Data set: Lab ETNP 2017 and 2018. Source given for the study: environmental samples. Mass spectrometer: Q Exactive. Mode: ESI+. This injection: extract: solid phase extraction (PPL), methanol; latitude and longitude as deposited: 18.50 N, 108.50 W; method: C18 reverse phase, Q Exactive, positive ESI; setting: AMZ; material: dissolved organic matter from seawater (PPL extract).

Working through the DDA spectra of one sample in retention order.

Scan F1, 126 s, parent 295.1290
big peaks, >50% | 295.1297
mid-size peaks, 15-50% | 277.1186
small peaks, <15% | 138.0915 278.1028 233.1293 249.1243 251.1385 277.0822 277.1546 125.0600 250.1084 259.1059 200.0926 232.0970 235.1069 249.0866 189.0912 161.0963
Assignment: Ion formula C14H19N2O5+; adduct and structure open.
Annotated peaks: 295.1297 C14H19N2O5+ precursor | 278.1028 C14H16NO5+ | 277.1186 C14H17N2O4+ | 251.1385 C13H19N2O3+ | 250.1084 C13H16NO4+ | 249.1243 C13H17N2O3+ | 249.0866 C12H13N2O4+ | 235.1069 C12H15N2O3+ | 233.1293 C13H17N2O2+ | 232.0970 C13H14NO3+ | 200.0926 C9H14NO4+ | 189.0912 C12H13O2+ | 161.0963 C11H13O+ | 138.0915 C8H12NO+ | 125.0600 C7H9O2+

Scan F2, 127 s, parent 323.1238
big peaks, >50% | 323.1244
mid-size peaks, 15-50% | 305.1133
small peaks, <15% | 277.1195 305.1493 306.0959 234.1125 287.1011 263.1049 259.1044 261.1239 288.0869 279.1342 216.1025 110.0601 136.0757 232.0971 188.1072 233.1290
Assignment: Ion formula C15H19N2O6+; adduct and structure open.
Annotated peaks: 323.1244 C15H19N2O6+ precursor | 305.1133 C15H17N2O5+ | 288.0869 C15H14NO5+ | 279.1342 C14H19N2O4+ | 261.1239 C14H17N2O3+ | 259.1044 C11H17NO6+• | 234.1125 C13H16NO3+ | 233.1290 C13H17N2O2+ | 232.0971 C13H14NO3+ | 216.1025 C13H14NO2+ | 188.1072 C12H14NO+ | 136.0757 C8H10NO+ | 110.0601 C6H8NO+

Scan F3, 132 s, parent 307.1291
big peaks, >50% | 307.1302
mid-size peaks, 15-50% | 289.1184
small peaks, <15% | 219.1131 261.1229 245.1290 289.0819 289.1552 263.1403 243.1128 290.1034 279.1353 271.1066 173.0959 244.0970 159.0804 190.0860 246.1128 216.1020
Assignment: Ion formula C15H19N2O5+; adduct and structure open.
Annotated peaks: 307.1302 C15H19N2O5+ precursor | 290.1034 C15H16NO5+ | 289.1184 C15H17N2O4+ | 261.1229 C14H17N2O3+ | 246.1128 C14H16NO3+ | 245.1290 C14H17N2O2+ | 244.0970 C14H14NO3+ | 243.1128 C14H15N2O2+ | 219.1131 C12H15N2O2+ | 216.1020 C13H14NO2+ | 190.0860 C11H12NO2+ | 173.0959 C12H13O+ | 159.0804 C11H11O+

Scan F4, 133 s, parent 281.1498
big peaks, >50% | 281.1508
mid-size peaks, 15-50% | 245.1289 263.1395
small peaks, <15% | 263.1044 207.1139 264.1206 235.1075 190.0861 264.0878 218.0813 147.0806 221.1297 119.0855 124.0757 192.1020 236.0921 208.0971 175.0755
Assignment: Ion formula C14H21N2O4+; adduct and structure open.
Annotated peaks: 281.1508 C14H21N2O4+ precursor | 263.1395 C14H19N2O3+ | 245.1289 C14H17N2O2+ | 236.0921 C12H14NO4+ | 235.1075 C12H15N2O3+ | 218.0813 C12H12NO3+ | 208.0971 C11H14NO3+ | 207.1139 C11H15N2O2+ | 192.1020 C11H14NO2+ | 190.0861 C11H12NO2+ | 175.0755 C11H11O2+ | 147.0806 C10H11O+ | 124.0757 C7H10NO+ | 119.0855 C9H11+
Candidates for C14H20N2O4 [M+H]+, with the chance of each: NCCCC(NC(Cc1ccccc1)C(=O)O)C(=O)O: 0.16 | 2,5-bis(propylamino)terephthalic acid, CCCNc1cc(C(=O)O)c(NCCC)cc1C(=O)O: 0.09 | something else: 0.75

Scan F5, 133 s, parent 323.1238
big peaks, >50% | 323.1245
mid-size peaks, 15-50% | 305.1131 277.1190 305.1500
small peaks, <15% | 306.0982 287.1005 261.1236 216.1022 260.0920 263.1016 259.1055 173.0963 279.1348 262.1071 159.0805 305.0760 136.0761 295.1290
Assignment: Ion formula C15H19N2O6+; adduct and structure open.
Annotated peaks: 323.1245 C15H19N2O6+ precursor | 306.0982 C15H16NO6+ | 305.1131 C15H17N2O5+ | 295.1290 C14H19N2O5+ | 279.1348 C14H19N2O4+ | 277.1190 C14H17N2O4+ | 262.1071 C14H16NO4+ | 261.1236 C14H17N2O3+ | 260.0920 C14H14NO4+ | 259.1055 C11H17NO6+• | 216.1022 C13H14NO2+ | 173.0963 C12H13O+ | 159.0805 C11H11O+ | 136.0761 C8H10NO+

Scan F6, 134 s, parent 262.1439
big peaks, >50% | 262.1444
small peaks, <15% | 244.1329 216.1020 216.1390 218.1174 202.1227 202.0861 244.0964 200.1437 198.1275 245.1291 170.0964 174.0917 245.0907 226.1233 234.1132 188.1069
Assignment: Ion formula C15H20NO3+; adduct and structure open.
Annotated peaks: 262.1444 C15H20NO3+ precursor | 244.1329 C15H18NO2+ | 234.1132 C13H16NO3+ | 226.1233 C15H16NO+ | 218.1174 C13H16NO2+ | 216.1390 C14H18NO+ | 216.1020 C13H14NO2+ | 202.1227 C13H16NO+ | 202.0861 C12H12NO2+ | 200.1437 C14H18N+ | 198.1275 C14H16N+ | 188.1069 C12H14NO+ | 174.0917 C11H12NO+ | 170.0964 C12H12N+

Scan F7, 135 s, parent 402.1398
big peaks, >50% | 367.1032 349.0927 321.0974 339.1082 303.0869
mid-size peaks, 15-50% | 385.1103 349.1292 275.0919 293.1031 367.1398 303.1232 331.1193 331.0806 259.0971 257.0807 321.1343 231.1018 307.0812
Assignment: Ion formula C17H24NO10+; adduct and structure open.
Annotated peaks: 367.1032 C17H19O9+ | 349.0927 C17H17O8+ | 339.1082 C16H19O8+ | 331.0806 C17H15O7+ | 321.0974 C16H17O7+ | 307.0812 C15H15O7+ | 303.0869 C16H15O6+ | 293.1031 C15H17O6+ | 275.0919 C15H15O5+ | 259.0971 C15H15O4+ | 257.0807 C15H13O4+ | 231.1018 C14H15O3+

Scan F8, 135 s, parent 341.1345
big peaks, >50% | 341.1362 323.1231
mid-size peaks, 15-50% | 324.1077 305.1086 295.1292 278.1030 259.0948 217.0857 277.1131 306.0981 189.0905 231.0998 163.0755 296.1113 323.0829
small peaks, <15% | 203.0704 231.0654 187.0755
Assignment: Ion formula C15H21N2O7+; adduct and structure open.
Annotated peaks: 341.1362 C15H21N2O7+ precursor | 324.1077 C15H18NO7+ | 323.1231 C15H19N2O6+ | 306.0981 C15H16NO6+ | 295.1292 C14H19N2O5+ | 278.1030 C14H16NO5+ | 231.0654 C13H11O4+ | 217.0857 C13H13O3+ | 203.0704 C12H11O3+ | 189.0905 C12H13O2+ | 187.0755 C12H11O2+ | 163.0755 C10H11O2+

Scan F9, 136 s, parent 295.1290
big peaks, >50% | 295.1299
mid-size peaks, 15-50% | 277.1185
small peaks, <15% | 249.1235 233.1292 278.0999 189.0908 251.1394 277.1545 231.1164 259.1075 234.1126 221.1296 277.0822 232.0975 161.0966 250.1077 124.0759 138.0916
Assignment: Ion formula C14H19N2O5+; adduct and structure open.
Annotated peaks: 295.1299 C14H19N2O5+ precursor | 277.1185 C14H17N2O4+ | 259.1075 C14H15N2O3+ | 251.1394 C13H19N2O3+ | 250.1077 C13H16NO4+ | 249.1235 C13H17N2O3+ | 234.1126 C13H16NO3+ | 233.1292 C13H17N2O2+ | 232.0975 C13H14NO3+ | 221.1296 C12H17N2O2+ | 189.0908 C12H13O2+ | 161.0966 C11H13O+ | 138.0916 C8H12NO+ | 124.0759 C7H10NO+

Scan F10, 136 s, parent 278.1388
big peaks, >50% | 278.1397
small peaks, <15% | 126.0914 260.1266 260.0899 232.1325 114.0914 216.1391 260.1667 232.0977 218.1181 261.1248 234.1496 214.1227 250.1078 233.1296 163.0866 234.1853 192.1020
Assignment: Ion formula C15H20NO4+; adduct and structure open.
Annotated peaks: 278.1397 C15H20NO4+ precursor | 250.1078 C13H16NO4+ | 234.1496 C14H20NO2+ | 232.1325 C14H18NO2+ | 232.0977 C13H14NO3+ | 218.1181 C13H16NO2+ | 216.1391 C14H18NO+ | 214.1227 C14H16NO+ | 192.1020 C11H14NO2+ | 126.0914 C7H12NO+ | 114.0914 C6H12NO+

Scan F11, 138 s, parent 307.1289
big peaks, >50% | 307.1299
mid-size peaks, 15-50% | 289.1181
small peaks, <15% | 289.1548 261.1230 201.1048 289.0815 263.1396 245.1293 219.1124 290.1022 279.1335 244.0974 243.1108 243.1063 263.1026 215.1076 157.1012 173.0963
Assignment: Ion formula C15H19N2O5+; adduct and structure open.
Annotated peaks: 307.1299 C15H19N2O5+ precursor | 290.1022 C15H16NO5+ | 289.1181 C15H17N2O4+ | 279.1335 C14H19N2O4+ | 263.1396 C14H19N2O3+ | 263.1026 C13H15N2O4+ | 261.1230 C14H17N2O3+ | 245.1293 C14H17N2O2+ | 244.0974 C14H14NO3+ | 243.1108 C11H17NO5+• | 219.1124 C12H15N2O2+ | 215.1076 C14H15O2+ | 173.0963 C12H13O+ | 157.1012 C12H13+

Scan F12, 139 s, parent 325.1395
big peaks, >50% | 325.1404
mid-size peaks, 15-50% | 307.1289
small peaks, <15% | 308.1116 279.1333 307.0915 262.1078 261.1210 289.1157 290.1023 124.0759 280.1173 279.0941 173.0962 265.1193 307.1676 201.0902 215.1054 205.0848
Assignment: Ion formula C15H21N2O6+; adduct and structure open.
Annotated peaks: 325.1404 C15H21N2O6+ precursor | 307.1289 C15H19N2O5+ | 290.1023 C15H16NO5+ | 280.1173 C14H18NO5+ | 279.1333 C14H19N2O4+ | 265.1193 C13H17N2O4+ | 262.1078 C14H16NO4+ | 201.0902 C13H13O2+ | 173.0962 C12H13O+ | 124.0759 C7H10NO+

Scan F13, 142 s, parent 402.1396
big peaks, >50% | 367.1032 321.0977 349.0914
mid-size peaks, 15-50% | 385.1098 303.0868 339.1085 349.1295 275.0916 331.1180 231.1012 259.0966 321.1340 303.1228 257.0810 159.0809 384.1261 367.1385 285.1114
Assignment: Ion formula C17H24NO10+; adduct and structure open.
Annotated peaks: 367.1032 C17H19O9+ | 349.0914 C17H17O8+ | 339.1085 C16H19O8+ | 321.0977 C16H17O7+ | 303.0868 C16H15O6+ | 275.0916 C15H15O5+ | 259.0966 C15H15O4+ | 257.0810 C15H13O4+ | 231.1012 C14H15O3+ | 159.0809 C11H11O+

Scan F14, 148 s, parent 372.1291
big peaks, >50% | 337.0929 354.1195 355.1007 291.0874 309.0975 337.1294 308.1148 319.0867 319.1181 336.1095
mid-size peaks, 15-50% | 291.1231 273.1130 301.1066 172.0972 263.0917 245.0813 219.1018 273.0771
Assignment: Ion formula C16H22NO9+; adduct and structure open.
Annotated peaks: 354.1195 C16H20NO8+ | 337.0929 C16H17O8+ | 309.0975 C15H17O7+ | 291.0874 C15H15O6+ | 263.0917 C14H15O5+ | 245.0813 C14H13O4+ | 219.1018 C13H15O3+ | 172.0972 C8H14NO3+

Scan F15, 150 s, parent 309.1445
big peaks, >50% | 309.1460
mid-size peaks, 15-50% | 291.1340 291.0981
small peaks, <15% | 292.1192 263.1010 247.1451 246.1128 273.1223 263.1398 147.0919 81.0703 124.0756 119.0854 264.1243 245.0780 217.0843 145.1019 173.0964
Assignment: Ion formula C15H21N2O5+; adduct and structure open.
Annotated peaks: 309.1460 C15H21N2O5+ precursor | 291.1340 C15H19N2O4+ | 263.1398 C14H19N2O3+ | 247.1451 C14H19N2O2+ | 246.1128 C14H16NO3+ | 173.0964 C12H13O+ | 147.0919 C9H11N2+ | 145.1019 C11H13+ | 124.0756 C7H10NO+ | 119.0854 C9H11+ | 81.0703 C6H9+

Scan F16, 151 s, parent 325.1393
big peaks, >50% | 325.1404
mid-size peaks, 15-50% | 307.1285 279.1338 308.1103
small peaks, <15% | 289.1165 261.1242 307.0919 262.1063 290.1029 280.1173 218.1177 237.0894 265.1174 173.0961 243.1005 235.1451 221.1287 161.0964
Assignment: Ion formula C15H21N2O6+; adduct and structure open.
Annotated peaks: 325.1404 C15H21N2O6+ precursor | 307.1285 C15H19N2O5+ | 290.1029 C15H16NO5+ | 280.1173 C14H18NO5+ | 279.1338 C14H19N2O4+ | 261.1242 C14H17N2O3+ | 235.1451 C13H19N2O2+ | 221.1287 C12H17N2O2+ | 218.1177 C13H16NO2+ | 173.0961 C12H13O+ | 161.0964 C11H13O+

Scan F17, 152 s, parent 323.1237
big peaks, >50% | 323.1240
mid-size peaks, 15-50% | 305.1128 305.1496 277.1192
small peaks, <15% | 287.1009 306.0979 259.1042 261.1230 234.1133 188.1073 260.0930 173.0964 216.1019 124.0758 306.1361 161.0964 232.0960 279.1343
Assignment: Ion formula C15H19N2O6+; adduct and structure open.
Annotated peaks: 323.1240 C15H19N2O6+ precursor | 306.0979 C15H16NO6+ | 305.1128 C15H17N2O5+ | 279.1343 C14H19N2O4+ | 277.1192 C14H17N2O4+ | 261.1230 C14H17N2O3+ | 259.1042 C11H17NO6+• | 234.1133 C13H16NO3+ | 216.1019 C13H14NO2+ | 188.1073 C12H14NO+ | 173.0964 C12H13O+ | 161.0964 C11H13O+ | 124.0758 C7H10NO+

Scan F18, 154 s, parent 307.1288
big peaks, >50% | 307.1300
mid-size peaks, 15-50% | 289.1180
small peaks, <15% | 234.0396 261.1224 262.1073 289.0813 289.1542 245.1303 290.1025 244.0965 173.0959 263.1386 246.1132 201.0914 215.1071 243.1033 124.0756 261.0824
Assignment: Ion formula C15H19N2O5+; adduct and structure open.
Annotated peaks: 307.1300 C15H19N2O5+ precursor | 290.1025 C15H16NO5+ | 289.1180 C15H17N2O4+ | 263.1386 C14H19N2O3+ | 262.1073 C14H16NO4+ | 246.1132 C14H16NO3+ | 244.0965 C14H14NO3+ | 234.0396 C11H8NO5+ | 215.1071 C14H15O2+ | 201.0914 C13H13O2+ | 173.0959 C12H13O+ | 124.0756 C7H10NO+

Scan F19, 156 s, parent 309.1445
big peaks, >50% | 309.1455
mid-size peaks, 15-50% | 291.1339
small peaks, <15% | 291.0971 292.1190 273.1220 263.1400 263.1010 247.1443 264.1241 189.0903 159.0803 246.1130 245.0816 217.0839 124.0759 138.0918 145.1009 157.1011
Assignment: Ion formula C15H21N2O5+; adduct and structure open.
Annotated peaks: 309.1455 C15H21N2O5+ precursor | 292.1190 C15H18NO5+ | 291.1339 C15H19N2O4+ | 264.1241 C14H18NO4+ | 263.1400 C14H19N2O3+ | 247.1443 C14H19N2O2+ | 246.1130 C14H16NO3+ | 245.0816 C14H13O4+ | 189.0903 C12H13O2+ | 159.0803 C11H11O+ | 157.1011 C12H13+ | 145.1009 C11H13+ | 138.0918 C8H12NO+ | 124.0759 C7H10NO+

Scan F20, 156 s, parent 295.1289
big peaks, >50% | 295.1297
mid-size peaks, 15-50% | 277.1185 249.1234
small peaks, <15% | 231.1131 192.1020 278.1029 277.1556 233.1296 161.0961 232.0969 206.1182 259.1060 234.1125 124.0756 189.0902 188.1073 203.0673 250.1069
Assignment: Ion formula C14H19N2O5+; adduct and structure open.
Annotated peaks: 295.1297 C14H19N2O5+ precursor | 278.1029 C14H16NO5+ | 277.1185 C14H17N2O4+ | 250.1069 C13H16NO4+ | 249.1234 C13H17N2O3+ | 234.1125 C13H16NO3+ | 232.0969 C13H14NO3+ | 231.1131 C13H15N2O2+ | 206.1182 C12H16NO2+ | 203.0673 C7H11N2O5+ | 192.1020 C11H14NO2+ | 189.0902 C12H13O2+ | 188.1073 C12H14NO+ | 161.0961 C11H13O+ | 124.0756 C7H10NO+

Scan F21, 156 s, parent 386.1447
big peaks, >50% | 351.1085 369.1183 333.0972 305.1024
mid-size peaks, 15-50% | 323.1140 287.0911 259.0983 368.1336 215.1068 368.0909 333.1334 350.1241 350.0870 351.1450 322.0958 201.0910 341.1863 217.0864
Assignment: Ion formula C17H24NO9+; adduct and structure open.
Annotated peaks: 369.1183 C17H21O9+ | 368.1336 C17H22NO8+ | 351.1085 C17H19O8+ | 350.1241 C17H20NO7+ | 333.0972 C17H17O7+ | 305.1024 C16H17O6+ | 287.0911 C16H15O5+ | 217.0864 C13H13O3+ | 215.1068 C14H15O2+ | 201.0910 C13H13O2+

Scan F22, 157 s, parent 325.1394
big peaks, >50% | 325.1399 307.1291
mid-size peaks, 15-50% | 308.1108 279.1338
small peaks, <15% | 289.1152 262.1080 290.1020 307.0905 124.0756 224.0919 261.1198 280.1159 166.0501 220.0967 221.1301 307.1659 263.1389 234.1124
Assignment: Ion formula C15H21N2O6+; adduct and structure open.
Annotated peaks: 325.1399 C15H21N2O6+ precursor | 307.1291 C15H19N2O5+ | 290.1020 C15H16NO5+ | 279.1338 C14H19N2O4+ | 263.1389 C14H19N2O3+ | 262.1080 C14H16NO4+ | 234.1124 C13H16NO3+ | 224.0919 C11H14NO4+ | 220.0967 C12H14NO3+ | 166.0501 C8H8NO3+ | 124.0756 C7H10NO+

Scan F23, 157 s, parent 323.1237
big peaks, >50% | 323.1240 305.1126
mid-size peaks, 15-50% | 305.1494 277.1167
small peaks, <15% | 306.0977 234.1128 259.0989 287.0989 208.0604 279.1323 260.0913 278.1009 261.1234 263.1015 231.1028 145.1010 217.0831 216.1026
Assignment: Ion formula C15H19N2O6+; adduct and structure open.
Annotated peaks: 323.1240 C15H19N2O6+ precursor | 306.0977 C15H16NO6+ | 305.1126 C15H17N2O5+ | 261.1234 C14H17N2O3+ | 260.0913 C14H14NO4+ | 234.1128 C13H16NO3+ | 216.1026 C13H14NO2+ | 208.0604 C10H10NO4+ | 145.1010 C11H13+

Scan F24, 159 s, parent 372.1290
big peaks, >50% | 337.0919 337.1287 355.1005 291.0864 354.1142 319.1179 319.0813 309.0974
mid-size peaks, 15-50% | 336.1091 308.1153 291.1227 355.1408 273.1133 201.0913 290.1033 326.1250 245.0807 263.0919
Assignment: Ion formula C16H22NO9+; adduct and structure open.
Annotated peaks: 337.0919 C16H17O8+ | 336.1091 C16H18NO7+ | 319.0813 C16H15O7+ | 309.0974 C15H17O7+ | 291.0864 C15H15O6+ | 290.1033 C15H16NO5+ | 263.0919 C14H15O5+ | 245.0807 C14H13O4+ | 201.0913 C13H13O2+

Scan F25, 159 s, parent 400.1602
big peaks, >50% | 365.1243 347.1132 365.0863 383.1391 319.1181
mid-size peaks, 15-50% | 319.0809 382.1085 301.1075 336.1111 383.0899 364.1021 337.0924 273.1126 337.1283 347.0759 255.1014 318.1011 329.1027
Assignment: Likely formula C18H22O9 ([M+NH4]+, ion C18H26NO9+).
Annotated peaks: 365.1243 C18H21O8+ | 347.1132 C18H19O7+ | 337.1283 C17H21O7+ | 337.0924 C16H17O8+ | 329.1027 C18H17O6+ | 319.1181 C17H19O6+ | 319.0809 C16H15O7+ | 301.1075 C17H17O5+ | 273.1126 C16H17O4+ | 255.1014 C16H15O3+

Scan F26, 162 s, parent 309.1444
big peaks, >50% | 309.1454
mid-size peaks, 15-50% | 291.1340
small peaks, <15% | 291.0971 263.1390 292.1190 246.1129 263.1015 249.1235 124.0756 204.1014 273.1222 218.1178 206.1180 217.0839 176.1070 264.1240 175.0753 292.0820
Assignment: Ion formula C15H21N2O5+; adduct and structure open.
Annotated peaks: 309.1454 C15H21N2O5+ precursor | 292.1190 C15H18NO5+ | 291.1340 C15H19N2O4+ | 264.1240 C14H18NO4+ | 263.1390 C14H19N2O3+ | 249.1235 C13H17N2O3+ | 246.1129 C14H16NO3+ | 218.1178 C13H16NO2+ | 206.1180 C12H16NO2+ | 204.1014 C12H14NO2+ | 176.1070 C11H14NO+ | 175.0753 C11H11O2+ | 124.0756 C7H10NO+

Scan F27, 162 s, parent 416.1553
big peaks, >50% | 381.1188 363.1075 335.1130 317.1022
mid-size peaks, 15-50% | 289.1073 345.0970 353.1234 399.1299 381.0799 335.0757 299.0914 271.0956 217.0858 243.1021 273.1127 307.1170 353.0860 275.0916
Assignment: Likely formula C18H22O10 ([M+NH4]+, ion C18H26NO10+).
Annotated peaks: 399.1299 C18H23O10+ | 381.1188 C18H21O9+ | 363.1075 C18H19O8+ | 353.1234 C17H21O8+ | 353.0860 C16H17O9+ | 345.0970 C18H17O7+ | 335.1130 C17H19O7+ | 335.0757 C16H15O8+ | 317.1022 C17H17O6+ | 307.1170 C16H19O6+ | 299.0914 C17H15O5+ | 289.1073 C16H17O5+ | 275.0916 C15H15O5+ | 273.1127 C16H17O4+ | 243.1021 C15H15O3+ | 217.0858 C13H13O3+

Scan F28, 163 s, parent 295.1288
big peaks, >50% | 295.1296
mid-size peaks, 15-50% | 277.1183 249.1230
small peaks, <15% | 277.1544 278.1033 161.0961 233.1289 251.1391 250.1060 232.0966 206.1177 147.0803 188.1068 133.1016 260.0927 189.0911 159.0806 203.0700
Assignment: Ion formula C14H19N2O5+; adduct and structure open.
Annotated peaks: 295.1296 C14H19N2O5+ precursor | 278.1033 C14H16NO5+ | 277.1183 C14H17N2O4+ | 260.0927 C14H14NO4+ | 251.1391 C13H19N2O3+ | 249.1230 C13H17N2O3+ | 233.1289 C13H17N2O2+ | 232.0966 C13H14NO3+ | 206.1177 C12H16NO2+ | 203.0700 C12H11O3+ | 189.0911 C12H13O2+ | 188.1068 C12H14NO+ | 161.0961 C11H13O+ | 159.0806 C11H11O+ | 147.0803 C10H11O+ | 133.1016 C10H13+

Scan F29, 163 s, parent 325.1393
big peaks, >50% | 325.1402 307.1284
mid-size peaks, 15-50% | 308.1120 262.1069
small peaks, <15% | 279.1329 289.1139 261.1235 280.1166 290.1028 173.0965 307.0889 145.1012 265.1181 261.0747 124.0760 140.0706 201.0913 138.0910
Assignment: Ion formula C15H21N2O6+; adduct and structure open.
Annotated peaks: 325.1402 C15H21N2O6+ precursor | 308.1120 C15H18NO6+ | 307.1284 C15H19N2O5+ | 290.1028 C15H16NO5+ | 265.1181 C13H17N2O4+ | 262.1069 C14H16NO4+ | 261.1235 C14H17N2O3+ | 201.0913 C13H13O2+ | 173.0965 C12H13O+ | 145.1012 C11H13+ | 140.0706 C7H10NO2+ | 138.0910 C8H12NO+ | 124.0760 C7H10NO+
